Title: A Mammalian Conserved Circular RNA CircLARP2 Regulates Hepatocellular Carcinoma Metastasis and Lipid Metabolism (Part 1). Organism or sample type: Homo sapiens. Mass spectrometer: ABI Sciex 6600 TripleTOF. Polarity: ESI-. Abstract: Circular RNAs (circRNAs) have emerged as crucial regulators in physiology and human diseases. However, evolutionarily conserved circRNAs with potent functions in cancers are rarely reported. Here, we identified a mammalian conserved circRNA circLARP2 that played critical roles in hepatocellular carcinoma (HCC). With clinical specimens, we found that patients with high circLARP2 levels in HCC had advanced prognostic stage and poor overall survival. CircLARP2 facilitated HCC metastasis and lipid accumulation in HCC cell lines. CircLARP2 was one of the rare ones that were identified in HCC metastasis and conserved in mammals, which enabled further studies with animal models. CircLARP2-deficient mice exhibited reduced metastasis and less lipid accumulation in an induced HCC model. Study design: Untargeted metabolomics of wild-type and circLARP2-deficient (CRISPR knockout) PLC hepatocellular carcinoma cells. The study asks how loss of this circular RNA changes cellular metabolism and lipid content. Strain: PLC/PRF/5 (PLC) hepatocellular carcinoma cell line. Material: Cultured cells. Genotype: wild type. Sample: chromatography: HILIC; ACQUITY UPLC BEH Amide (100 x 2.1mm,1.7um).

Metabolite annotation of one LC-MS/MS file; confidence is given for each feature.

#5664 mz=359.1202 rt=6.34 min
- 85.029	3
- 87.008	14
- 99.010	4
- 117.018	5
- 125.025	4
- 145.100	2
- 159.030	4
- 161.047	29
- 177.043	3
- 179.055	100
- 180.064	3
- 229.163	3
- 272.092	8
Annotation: Composition C12H23O12-; not identified further. Likely class: Organooxygen compounds.
Peak assignments: m/z 87.008 C3H3O3-; m/z 159.030 C6H7O5-; m/z 179.055 C6H11O6-

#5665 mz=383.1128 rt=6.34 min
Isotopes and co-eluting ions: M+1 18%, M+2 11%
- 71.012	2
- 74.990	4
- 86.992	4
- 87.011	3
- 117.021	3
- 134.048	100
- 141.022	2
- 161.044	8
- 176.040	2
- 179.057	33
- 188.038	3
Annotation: C14H20N6O5S, [M-H]-: S-adenosylhomocysteine or an isomer (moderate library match). Nc1ncnc2c1ncn2C1OC(CSCCC(N)C(=O)O)C(O)C1O.
Peak assignments: m/z 188.038 C7H10NO3S-

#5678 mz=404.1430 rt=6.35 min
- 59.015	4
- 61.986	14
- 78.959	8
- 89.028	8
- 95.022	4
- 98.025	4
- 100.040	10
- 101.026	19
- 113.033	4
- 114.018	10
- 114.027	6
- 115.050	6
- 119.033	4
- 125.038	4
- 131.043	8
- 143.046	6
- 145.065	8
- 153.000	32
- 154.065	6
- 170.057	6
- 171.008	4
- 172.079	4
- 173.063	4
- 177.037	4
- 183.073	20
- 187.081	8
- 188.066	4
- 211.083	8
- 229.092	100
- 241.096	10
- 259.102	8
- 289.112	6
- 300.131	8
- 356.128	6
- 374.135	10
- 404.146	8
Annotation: The ion is best explained as C20H20F2N3O4-.
Peak assignments: m/z 100.040 C4H6NO2-; m/z 114.018 C4H4NO3-; m/z 115.050 C4H7N2O2-; m/z 131.043 C5H5F2N2-; m/z 145.065 C10H9O-; m/z 154.065 C11H8N-; m/z 183.073 C9H9F2N2-; m/z 241.096 C14H13N2O2-; m/z 300.131 C17H16F2N3-; m/z 356.128 C20H19FNO4- (loss of HFN2); m/z 374.135 C19H18F2N3O3- (loss of CH2O); m/z 404.146 C20H20F2N3O4- precursor

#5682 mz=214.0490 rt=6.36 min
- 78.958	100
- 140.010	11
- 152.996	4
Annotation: Composition C5H13NO6P-; not identified further.
Peak assignments: m/z 78.958 O3P-; m/z 152.996 C3H6O5P- (loss of C2H7NO)

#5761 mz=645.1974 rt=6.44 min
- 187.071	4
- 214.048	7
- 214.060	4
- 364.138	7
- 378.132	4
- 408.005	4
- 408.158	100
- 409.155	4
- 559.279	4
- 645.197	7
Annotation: No annotation.

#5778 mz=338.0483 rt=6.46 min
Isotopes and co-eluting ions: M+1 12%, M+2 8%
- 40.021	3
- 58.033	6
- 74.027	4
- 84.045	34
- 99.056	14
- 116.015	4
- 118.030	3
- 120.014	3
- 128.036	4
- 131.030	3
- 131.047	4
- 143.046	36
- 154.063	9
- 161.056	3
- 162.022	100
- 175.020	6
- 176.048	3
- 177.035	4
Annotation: Likely formula C10H17N3O6S2 ([M-H]-, ion C10H16N3O6S2-). Likely class: Carboxylic acids and derivatives.
Candidates for C10H17N3O6S2 [M-H]-, with the chance of each: CC(=O)NC(CSSCC(N)C(=O)NCC(=O)O)C(=O)O (in silico), p=22%; not listed, p=78%
Peak assignments: m/z 84.045 C4H6NO-; m/z 99.056 C4H7N2O-; m/z 128.036 C5H6NO3-; m/z 143.046 C5H7N2O3-; m/z 162.022 C5H8NO3S-

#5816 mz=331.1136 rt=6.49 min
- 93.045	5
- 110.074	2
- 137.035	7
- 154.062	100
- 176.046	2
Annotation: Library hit: histidine; C6H9N3O2; [2M+Na-2H]-; NC(Cc1cnc[nH]1)C(=O)O.
Peak assignments: m/z 93.045 C5H5N2-; m/z 137.035 C6H5N2O2- from *C(Cc1cnc[nH]1)C(=O)O; m/z 154.062 C6H8N3O2-; m/z 176.046 C8H6N3O2-

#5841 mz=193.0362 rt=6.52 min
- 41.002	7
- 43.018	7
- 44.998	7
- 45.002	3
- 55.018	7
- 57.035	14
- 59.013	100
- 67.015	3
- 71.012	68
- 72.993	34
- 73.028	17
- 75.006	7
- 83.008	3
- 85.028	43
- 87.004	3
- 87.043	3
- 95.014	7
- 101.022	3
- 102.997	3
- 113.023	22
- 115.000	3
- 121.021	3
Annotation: Composition C6H9O7-; not identified further.
Peak assignments: m/z 41.002 C2HO-; m/z 44.998 CHO2-; m/z 55.018 C3H3O-; m/z 57.035 C3H5O-; m/z 59.013 C2H3O2-; m/z 72.993 C2HO3-; m/z 85.028 C4H5O2-; m/z 95.014 C5H3O2- (loss of CH6O5)

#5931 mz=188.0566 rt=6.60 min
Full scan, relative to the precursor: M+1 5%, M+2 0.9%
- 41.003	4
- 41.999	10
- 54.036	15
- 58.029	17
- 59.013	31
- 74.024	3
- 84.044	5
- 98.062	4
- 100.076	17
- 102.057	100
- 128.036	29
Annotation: [M-H]- of N-acetyl-dl-glutamic acid (C7H11NO5); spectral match. CC(=O)NC(CCC(=O)O)C(=O)O.
Peak assignments: m/z 41.003 C2HO-; m/z 41.999 CNO- cyanate; m/z 54.036 C3H4N-; m/z 58.029 C2H4NO-; m/z 59.013 C2H3O2- acetate or sugar cross-ring ion; m/z 74.024 C2H4NO2- glycinate; m/z 100.076 C5H10NO- (loss of C2O4); m/z 102.057 C4H8NO2- (loss of C3H2O3); m/z 128.036 C5H6NO3- from *CC(NC(C)=O)C(=O)O

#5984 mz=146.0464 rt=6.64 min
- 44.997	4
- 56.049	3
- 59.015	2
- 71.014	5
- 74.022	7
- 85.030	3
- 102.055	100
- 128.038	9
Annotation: Putatively glutamic acid (C5H9NO4, [M-H]-): NC(CCC(=O)O)C(=O)O. Class: Organic acids and derivatives / Carboxylic acids and derivatives.
Peak assignments: m/z 44.997 CHO2-; m/z 59.015 C2H3O2- acetate or sugar cross-ring ion; m/z 71.014 C3H3O2- (loss of C2H5NO2); m/z 102.055 C4H8NO2- (loss of CO2)

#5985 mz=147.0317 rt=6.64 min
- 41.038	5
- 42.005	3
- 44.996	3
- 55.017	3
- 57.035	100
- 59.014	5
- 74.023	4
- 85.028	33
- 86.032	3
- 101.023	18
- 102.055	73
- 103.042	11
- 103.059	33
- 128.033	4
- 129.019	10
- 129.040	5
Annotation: Composition C5H7O5-; not identified further.
Peak assignments: m/z 57.035 C3H5O- (loss of C2H2O4); m/z 59.014 C2H3O2- (loss of C3H4O3); m/z 85.028 C4H5O2- (loss of CH2O3); m/z 101.023 C4H5O3- (loss of CH2O2); m/z 129.019 C5H5O4- (loss of H2O)

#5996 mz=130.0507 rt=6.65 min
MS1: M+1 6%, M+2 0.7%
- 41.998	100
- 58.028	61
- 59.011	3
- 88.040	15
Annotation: Composition C5H8NO3-; not identified further. Likely class: Carboxylic acids and derivatives.
Peak assignments: m/z 41.998 CNO- (loss of C4H8O2); m/z 88.040 C3H6NO2- (loss of C2H2O)
